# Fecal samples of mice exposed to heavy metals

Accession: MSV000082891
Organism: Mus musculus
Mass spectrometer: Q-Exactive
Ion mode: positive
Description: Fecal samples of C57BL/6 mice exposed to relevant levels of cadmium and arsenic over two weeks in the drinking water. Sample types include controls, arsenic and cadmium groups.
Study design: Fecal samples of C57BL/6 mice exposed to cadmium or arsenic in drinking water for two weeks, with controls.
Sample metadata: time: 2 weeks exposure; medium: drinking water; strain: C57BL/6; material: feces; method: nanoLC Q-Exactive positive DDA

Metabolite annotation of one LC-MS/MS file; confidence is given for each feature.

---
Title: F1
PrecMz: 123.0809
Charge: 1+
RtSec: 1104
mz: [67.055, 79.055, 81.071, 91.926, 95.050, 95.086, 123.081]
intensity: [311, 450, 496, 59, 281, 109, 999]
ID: Ion C8H11O+, likely [M+H]+ of C8H10O; structure open.
Chance of each structure for C8H10O [M+H]+: 4-Ethylphenol, CCc1ccc(O)cc1: 7% | 1-Phenylethanol, CC(O)c1ccccc1: 7% | 2-Ethylphenol, CCc1ccccc1O: 4% | 2-Methylbenzyl alcohol, Cc1ccccc1CO: 3% | something else: 79%
Fragment ions: 67.055 C5H7+ loss of C3H4O | 79.055 C6H7+ loss of C2H4O | 81.071 C6H9+ loss of C2H2O | 95.050 C6H7O+ loss of C2H4 | 95.086 C7H11+ loss of CO | 123.081 C8H11O+ (precursor)

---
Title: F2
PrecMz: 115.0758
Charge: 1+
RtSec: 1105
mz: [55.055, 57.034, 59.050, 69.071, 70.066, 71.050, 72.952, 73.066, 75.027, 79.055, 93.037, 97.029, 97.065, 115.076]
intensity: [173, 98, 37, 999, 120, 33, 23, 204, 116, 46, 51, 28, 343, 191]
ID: Formula only (level 4): C6H10O2, [M+H]+.
Fragment ions: 55.055 C4H7+ loss of C2H4O2 | 57.034 C3H5O+ loss of C3H6O | 69.071 C5H9+ loss of CH2O2 | 73.066 C4H9O+ loss of C2H2O | 79.055 C6H7+ loss of 2 H2O | 97.065 C6H9O+ loss of H2O | 115.076 C6H11O2+ (precursor)

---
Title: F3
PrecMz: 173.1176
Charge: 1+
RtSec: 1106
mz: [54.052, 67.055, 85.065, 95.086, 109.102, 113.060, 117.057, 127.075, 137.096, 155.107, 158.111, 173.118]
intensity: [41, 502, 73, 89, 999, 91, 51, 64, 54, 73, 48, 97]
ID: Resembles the [M+H]+ spectrum of FA 9:2 (m/z 155.1067); the precursor differs by +H2O. That gives C9H17O3+. Probably water added: a hydrated form, or a less dehydrated ion of the same compound; the site is not known. The formula is firmer than the structure.
Fragment ions: 67.055 C5H7+ | 85.065 C5H9O+ loss of C4H8O2 | 95.086 C7H11+ loss of C2H6O3 | 109.102 C8H13+ loss of CH2O2 + H2O | 113.060 C6H9O2+ loss of C3H8O | 127.075 C7H11O2+ loss of C2H6O | 137.096 C9H13O+ loss of 2 H2O | 155.107 C9H15O2+ loss of H2O | 173.118 C9H17O3+ (precursor)

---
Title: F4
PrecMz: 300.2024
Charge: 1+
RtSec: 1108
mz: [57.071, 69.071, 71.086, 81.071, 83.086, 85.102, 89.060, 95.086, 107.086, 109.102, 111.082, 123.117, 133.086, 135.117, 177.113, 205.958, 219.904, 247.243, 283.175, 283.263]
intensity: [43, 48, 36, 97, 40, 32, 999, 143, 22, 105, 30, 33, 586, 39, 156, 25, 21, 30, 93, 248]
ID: C12H26O7, seen as [M+NH4]+; assigned to Hexaethylene glycol, OCCOCCOCCOCCOCCOCCO.
Chance of each structure for C12H26O7 [M+NH4]+: Hexaethylene glycol, OCCOCCOCCOCCOCCOCCO: 90% | something else: 10%
Fragment ions: 57.071 C4H9+ | 69.071 C5H9+ | 81.071 C6H9+ | 83.086 C6H11+ | 89.060 C4H9O2+ | 95.086 C7H11+ | 109.102 C8H13+ | 133.086 C6H13O3+ | 283.175 C12H27O7+ loss of NH3

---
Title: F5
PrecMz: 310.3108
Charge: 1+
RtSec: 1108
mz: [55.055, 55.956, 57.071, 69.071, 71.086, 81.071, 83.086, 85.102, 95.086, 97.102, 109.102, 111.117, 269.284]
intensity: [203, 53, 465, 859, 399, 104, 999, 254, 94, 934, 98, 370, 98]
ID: The ion is C20H40NO+.
Fragment ions: 55.055 C4H7+ | 57.071 C4H9+ | 69.071 C5H9+ | 71.086 C5H11+ | 81.071 C6H9+ | 83.086 C6H11+ | 85.102 C6H13+ | 95.086 C7H11+ | 97.102 C7H13+ | 109.102 C8H13+ | 111.117 C8H15+ | 269.284 C18H37O+ loss of C2H3N

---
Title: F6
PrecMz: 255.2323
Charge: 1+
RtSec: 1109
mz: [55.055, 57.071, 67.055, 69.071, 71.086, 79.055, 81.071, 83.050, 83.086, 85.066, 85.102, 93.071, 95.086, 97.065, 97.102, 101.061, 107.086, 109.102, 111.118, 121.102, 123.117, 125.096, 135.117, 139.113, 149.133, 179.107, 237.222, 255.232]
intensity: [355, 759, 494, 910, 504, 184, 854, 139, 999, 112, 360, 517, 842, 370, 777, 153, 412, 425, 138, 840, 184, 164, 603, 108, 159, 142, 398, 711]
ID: The ion is C16H31O2+.
Fragment ions: 55.055 C4H7+ | 57.071 C4H9+ | 67.055 C5H7+ | 69.071 C5H9+ | 71.086 C5H11+ | 79.055 C6H7+ | 81.071 C6H9+ | 83.050 C5H7O+ | 83.086 C6H11+ | 85.066 C5H9O+ | 85.102 C6H13+ | 93.071 C7H9+ | 95.086 C7H11+ | 97.065 C6H9O+ | 97.102 C7H13+ | 101.061 C5H9O2+ | 107.086 C8H11+ | 109.102 C8H13+ | 111.118 C8H15+ | 121.102 C9H13+ | 123.117 C9H15+ | 125.096 C8H13O+ | 135.117 C10H15+ | 139.113 C9H15O+ | 237.222 C16H29O+ loss of H2O | 255.232 C16H31O2+ (precursor)

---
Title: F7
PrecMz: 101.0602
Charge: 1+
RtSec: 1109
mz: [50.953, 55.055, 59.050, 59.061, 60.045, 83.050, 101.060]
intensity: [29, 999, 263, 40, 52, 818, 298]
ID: The ion is C5H9O2+. Class: Lactones.
Fragment ions: 55.055 C4H7+ loss of CH2O2 | 59.050 C3H7O+ loss of C2H2O | 83.050 C5H7O+ loss of H2O | 101.060 C5H9O2+ (precursor)

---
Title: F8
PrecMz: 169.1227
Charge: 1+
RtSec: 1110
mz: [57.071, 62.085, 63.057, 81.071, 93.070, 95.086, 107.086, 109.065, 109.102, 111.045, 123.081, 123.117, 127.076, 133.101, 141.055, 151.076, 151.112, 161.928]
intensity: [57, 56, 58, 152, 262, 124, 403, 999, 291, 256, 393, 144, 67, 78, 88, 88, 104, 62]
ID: The ion is C10H17O2+.
Fragment ions: 57.071 C4H9+ | 81.071 C6H9+ loss of C4H8O2 | 93.070 C7H9+ loss of C3H8O2 | 95.086 C7H11+ loss of C3H6O2 | 107.086 C8H11+ loss of C2H6O2 | 109.065 C7H9O+ loss of C3H8O | 109.102 C8H13+ loss of C2H4O2 | 111.045 C6H7O2+ loss of C4H10 | 123.081 C8H11O+ loss of C2H6O | 123.117 C9H15+ loss of CH2O2 | 127.076 C7H11O2+ loss of C3H6 | 133.101 C10H13+ loss of 2 H2O | 151.112 C10H15O+ loss of H2O

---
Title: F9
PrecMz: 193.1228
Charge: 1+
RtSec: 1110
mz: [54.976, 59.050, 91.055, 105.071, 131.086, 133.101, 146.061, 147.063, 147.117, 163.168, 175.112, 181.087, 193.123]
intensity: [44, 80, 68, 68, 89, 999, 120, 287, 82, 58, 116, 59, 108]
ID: The ion is C12H17O2+.
Fragment ions: 59.050 C3H7O+ | 91.055 C7H7+ | 105.071 C8H9+ loss of C4H8O2 | 131.086 C10H11+ loss of C2H6O2 | 133.101 C10H13+ loss of C2H4O2 | 147.117 C11H15+ loss of CH2O2 | 175.112 C12H15O+ loss of H2O | 193.123 C12H17O2+ (precursor)

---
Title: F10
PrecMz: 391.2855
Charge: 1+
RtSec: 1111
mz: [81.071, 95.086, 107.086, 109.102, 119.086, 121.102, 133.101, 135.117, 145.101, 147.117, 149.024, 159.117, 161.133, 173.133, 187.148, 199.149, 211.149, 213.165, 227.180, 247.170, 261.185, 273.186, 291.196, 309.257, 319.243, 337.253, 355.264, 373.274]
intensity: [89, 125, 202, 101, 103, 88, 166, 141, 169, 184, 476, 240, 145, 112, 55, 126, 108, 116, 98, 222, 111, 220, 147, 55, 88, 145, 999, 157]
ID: The ion is C24H39O4+. Class: Steroids and steroid derivatives.
Fragment ions: 81.071 C6H9+ | 95.086 C7H11+ | 107.086 C8H11+ | 109.102 C8H13+ | 119.086 C9H11+ | 121.102 C9H13+ | 133.101 C10H13+ | 135.117 C10H15+ | 145.101 C11H13+ | 147.117 C11H15+ | 149.024 C8H5O3+ | 159.117 C12H15+ | 161.133 C12H17+ | 173.133 C13H17+ | 199.149 C15H19+ | 211.149 C16H19+ | 213.165 C16H21+ | 227.180 C17H23+ | 247.170 C16H23O2+ | 261.185 C17H25O2+ | 273.186 C18H25O2+ | 291.196 C18H27O3+ | 319.243 C24H31+ loss of H8O4 | 337.253 C24H33O+ loss of 3 H2O | 355.264 C24H35O2+ loss of 2 H2O | 373.274 C24H37O3+ loss of H2O

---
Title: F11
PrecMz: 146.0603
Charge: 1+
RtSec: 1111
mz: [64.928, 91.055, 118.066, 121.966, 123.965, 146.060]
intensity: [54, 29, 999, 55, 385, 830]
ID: The ion is C9H8NO+.
Fragment ions: 118.066 C8H8N+ loss of CO | 146.060 C9H8NO+ (precursor)

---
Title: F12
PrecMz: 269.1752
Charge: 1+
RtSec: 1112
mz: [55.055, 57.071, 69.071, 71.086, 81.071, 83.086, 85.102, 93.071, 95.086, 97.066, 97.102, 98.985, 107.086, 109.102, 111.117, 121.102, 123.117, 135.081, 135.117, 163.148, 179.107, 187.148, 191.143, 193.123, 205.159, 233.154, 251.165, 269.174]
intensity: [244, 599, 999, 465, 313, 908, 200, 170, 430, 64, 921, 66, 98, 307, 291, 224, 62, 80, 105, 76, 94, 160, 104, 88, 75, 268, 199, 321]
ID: The ion is C15H25O4+.
Fragment ions: 55.055 C4H7+ | 57.071 C4H9+ | 69.071 C5H9+ | 71.086 C5H11+ | 81.071 C6H9+ | 83.086 C6H11+ | 85.102 C6H13+ | 93.071 C7H9+ | 95.086 C7H11+ | 97.066 C6H9O+ | 97.102 C7H13+ | 107.086 C8H11+ | 109.102 C8H13+ | 111.117 C8H15+ | 121.102 C9H13+ | 123.117 C9H15+ | 135.081 C9H11O+ | 135.117 C10H15+ | 163.148 C12H19+ | 179.107 C11H15O2+ loss of C4H10O2 | 191.143 C13H19O+ loss of C2H6O3 | 193.123 C12H17O2+ loss of C3H8O2 | 205.159 C14H21O+ loss of CH2O2 + H2O | 233.154 C15H21O2+ loss of 2 H2O | 251.165 C15H23O3+ loss of H2O | 269.174 C15H25O4+ (precursor)

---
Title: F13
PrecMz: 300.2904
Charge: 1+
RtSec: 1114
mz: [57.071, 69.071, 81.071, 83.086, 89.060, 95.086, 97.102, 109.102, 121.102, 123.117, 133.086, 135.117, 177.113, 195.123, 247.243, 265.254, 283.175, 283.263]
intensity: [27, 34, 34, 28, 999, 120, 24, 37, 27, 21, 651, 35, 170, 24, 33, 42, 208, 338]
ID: The ion is C18H38NO2+.
Fragment ions: 95.086 C7H11+ | 265.254 C18H33O+ loss of H2O + NH3 | 283.263 C18H35O2+ loss of NH3

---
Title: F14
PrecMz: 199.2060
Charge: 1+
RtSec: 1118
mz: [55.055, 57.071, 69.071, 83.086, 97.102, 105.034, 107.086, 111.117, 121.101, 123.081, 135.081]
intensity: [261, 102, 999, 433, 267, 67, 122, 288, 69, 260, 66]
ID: Ion C13H27O+, likely [M+H]+ of C13H26O; structure open.
Fragment ions: 55.055 C4H7+ | 57.071 C4H9+ | 69.071 C5H9+ | 83.086 C6H11+ | 97.102 C7H13+ | 111.117 C8H15+ loss of C5H12O

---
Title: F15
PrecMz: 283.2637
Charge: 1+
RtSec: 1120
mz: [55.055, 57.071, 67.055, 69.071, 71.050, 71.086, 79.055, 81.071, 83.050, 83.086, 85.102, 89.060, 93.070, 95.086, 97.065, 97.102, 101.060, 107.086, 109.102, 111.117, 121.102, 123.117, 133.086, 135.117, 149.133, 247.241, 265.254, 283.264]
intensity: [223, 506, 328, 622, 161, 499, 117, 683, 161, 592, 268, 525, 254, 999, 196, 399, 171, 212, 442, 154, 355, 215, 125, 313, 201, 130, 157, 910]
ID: The ion is C18H35O2+.
Fragment ions: 55.055 C4H7+ | 57.071 C4H9+ | 67.055 C5H7+ | 69.071 C5H9+ | 71.050 C4H7O+ | 71.086 C5H11+ | 79.055 C6H7+ | 81.071 C6H9+ | 83.050 C5H7O+ | 83.086 C6H11+ | 85.102 C6H13+ | 93.070 C7H9+ | 95.086 C7H11+ | 97.065 C6H9O+ | 97.102 C7H13+ | 101.060 C5H9O2+ | 107.086 C8H11+ | 109.102 C8H13+ | 111.117 C8H15+ | 121.102 C9H13+ | 123.117 C9H15+ | 135.117 C10H15+ | 149.133 C11H17+ | 265.254 C18H33O+ loss of H2O | 283.264 C18H35O2+ (precursor)

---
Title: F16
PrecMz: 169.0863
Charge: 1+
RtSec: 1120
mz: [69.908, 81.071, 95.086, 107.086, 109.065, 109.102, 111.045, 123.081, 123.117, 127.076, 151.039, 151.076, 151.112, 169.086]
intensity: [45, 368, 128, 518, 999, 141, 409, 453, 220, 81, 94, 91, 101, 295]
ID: The ion is C9H13O3+.
Chance of each structure for C9H12O3 [M+H]+: 3-methyl-2-(3-oxobutyl)-2H-furan-5-one, CC(=O)CCC1OC(=O)C=C1C: 18% | Epoxyoxophorone, CC1(C)CC(=O)C2OC2(C)C1=O: 4% | 2-(3-oxobutyl)cyclopentane-1,3-dione, CC(=O)CCC1C(=O)CCC1=O: 3% | CC(=O)CCC1=C(C)COC1=O (in silico): 3% | something else: 72%
Fragment ions: 81.071 C6H9+ loss of C3H4O3 | 95.086 C7H11+ loss of C2H2O3 | 107.086 C8H11+ loss of CH2O3 | 109.065 C7H9O+ loss of C2H4O2 | 111.045 C6H7O2+ loss of C3H6O | 123.081 C8H11O+ loss of CH2O2 | 127.076 C7H11O2+ loss of C2H2O | 151.076 C9H11O2+ loss of H2O | 169.086 C9H13O3+ (precursor)

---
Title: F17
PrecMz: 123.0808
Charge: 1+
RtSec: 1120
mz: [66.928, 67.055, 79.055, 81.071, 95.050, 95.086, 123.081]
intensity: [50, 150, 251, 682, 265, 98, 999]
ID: Ion C8H11O+, likely [M+H]+ of C8H10O; structure open.
Chance of each structure for C8H10O [M+H]+: 4-Ethylphenol, CCc1ccc(O)cc1: 7% | 1-Phenylethanol, CC(O)c1ccccc1: 7% | 2-Ethylphenol, CCc1ccccc1O: 4% | 2-Methylbenzyl alcohol, Cc1ccccc1CO: 3% | something else: 79%
Fragment ions: 67.055 C5H7+ loss of C3H4O | 79.055 C6H7+ loss of C2H4O | 81.071 C6H9+ loss of C2H2O | 95.050 C6H7O+ loss of C2H4 | 95.086 C7H11+ loss of CO | 123.081 C8H11O+ (precursor)

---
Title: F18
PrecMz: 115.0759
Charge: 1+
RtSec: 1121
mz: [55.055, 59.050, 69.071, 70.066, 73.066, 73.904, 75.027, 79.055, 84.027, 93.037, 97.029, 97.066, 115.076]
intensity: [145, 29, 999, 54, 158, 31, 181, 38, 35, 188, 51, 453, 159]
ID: Ion C6H11O2+, likely [M+H]+ of C6H10O2; structure open.
Chance of each structure for C6H10O2 [M+H]+: hex-4-enoic acid, CC=CCCC(=O)O: 7% | 4-methyl-4-pentenoic acid, C=C(C)CCC(=O)O: 5% | Hexane-2,5-dione, CC(=O)CCC(C)=O: 5% | something else: 83%
Fragment ions: 55.055 C4H7+ loss of C2H4O2 | 69.071 C5H9+ loss of CH2O2 | 73.066 C4H9O+ loss of C2H2O | 97.066 C6H9O+ loss of H2O | 115.076 C6H11O2+ (precursor)

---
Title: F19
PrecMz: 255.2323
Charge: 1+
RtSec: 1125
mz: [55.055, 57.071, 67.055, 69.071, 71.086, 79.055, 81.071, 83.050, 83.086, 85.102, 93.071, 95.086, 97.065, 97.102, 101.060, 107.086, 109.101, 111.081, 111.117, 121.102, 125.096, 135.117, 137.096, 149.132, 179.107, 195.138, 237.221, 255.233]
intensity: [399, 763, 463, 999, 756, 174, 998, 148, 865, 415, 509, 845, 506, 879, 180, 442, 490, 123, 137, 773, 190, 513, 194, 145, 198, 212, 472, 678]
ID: The ion is C16H31O2+.
Fragment ions: 55.055 C4H7+ | 57.071 C4H9+ | 67.055 C5H7+ | 69.071 C5H9+ | 71.086 C5H11+ | 79.055 C6H7+ | 81.071 C6H9+ | 83.050 C5H7O+ | 83.086 C6H11+ | 85.102 C6H13+ | 93.071 C7H9+ | 95.086 C7H11+ | 97.065 C6H9O+ | 97.102 C7H13+ | 101.060 C5H9O2+ | 107.086 C8H11+ | 109.101 C8H13+ | 111.081 C7H11O+ | 111.117 C8H15+ | 121.102 C9H13+ | 125.096 C8H13O+ | 135.117 C10H15+ | 137.096 C9H13O+ | 237.221 C16H29O+ loss of H2O | 255.233 C16H31O2+ (precursor)

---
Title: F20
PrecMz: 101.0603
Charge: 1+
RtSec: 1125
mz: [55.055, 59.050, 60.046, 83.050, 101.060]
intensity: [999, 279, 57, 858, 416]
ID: Ion C5H9O2+, likely [M+H]+ of C5H8O2; structure open.
Chance of each structure for C5H8O2 [M+H]+: 5-valerolactone, O=C1CCCCO1: 47% | pent-2-enoic acid, CCC=CC(=O)O: 9% | 4-ethyloxetan-2-one, CCC1CC(=O)O1: 5% | something else: 39%
Fragment ions: 55.055 C4H7+ loss of CH2O2 | 59.050 C3H7O+ loss of C2H2O | 83.050 C5H7O+ loss of H2O | 101.060 C5H9O2+ (precursor)

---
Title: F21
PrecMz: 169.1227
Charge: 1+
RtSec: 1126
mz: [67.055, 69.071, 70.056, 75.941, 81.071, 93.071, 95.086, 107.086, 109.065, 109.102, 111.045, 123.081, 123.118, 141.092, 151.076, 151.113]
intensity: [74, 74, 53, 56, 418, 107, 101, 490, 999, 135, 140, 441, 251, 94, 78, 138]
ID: The ion is C10H17O2+.
Fragment ions: 67.055 C5H7+ | 81.071 C6H9+ loss of C4H8O2 | 93.071 C7H9+ loss of C3H8O2 | 95.086 C7H11+ loss of C3H6O2 | 107.086 C8H11+ loss of C2H6O2 | 109.065 C7H9O+ loss of C3H8O | 109.102 C8H13+ loss of C2H4O2 | 111.045 C6H7O2+ loss of C4H10 | 123.081 C8H11O+ loss of C2H6O | 123.118 C9H15+ loss of CH2O2 | 141.092 C8H13O2+ loss of C2H4 | 151.113 C10H15O+ loss of H2O

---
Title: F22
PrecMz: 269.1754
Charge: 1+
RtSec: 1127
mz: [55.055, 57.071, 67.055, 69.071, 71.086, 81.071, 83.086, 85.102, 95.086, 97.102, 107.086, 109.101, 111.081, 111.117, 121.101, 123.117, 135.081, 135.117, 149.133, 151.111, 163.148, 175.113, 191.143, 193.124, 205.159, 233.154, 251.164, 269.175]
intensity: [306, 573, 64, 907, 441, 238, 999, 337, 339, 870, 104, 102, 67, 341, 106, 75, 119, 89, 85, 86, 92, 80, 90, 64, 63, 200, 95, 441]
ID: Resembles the [M+H-H2O]+ spectrum of FA 13:1;O2 (m/z 227.1642); the precursor differs by +C2H2O. Ion formula C15H25O4+. The link is tentative.
Fragment ions: 55.055 C4H7+ | 57.071 C4H9+ | 67.055 C5H7+ | 69.071 C5H9+ | 71.086 C5H11+ | 81.071 C6H9+ | 83.086 C6H11+ | 85.102 C6H13+ | 95.086 C7H11+ | 97.102 C7H13+ | 107.086 C8H11+ | 109.101 C8H13+ | 111.081 C7H11O+ | 111.117 C8H15+ | 121.101 C9H13+ | 123.117 C9H15+ | 135.081 C9H11O+ | 135.117 C10H15+ | 151.111 C10H15O+ | 205.159 C14H21O+ loss of CH2O2 + H2O | 269.175 C15H25O4+ (precursor)
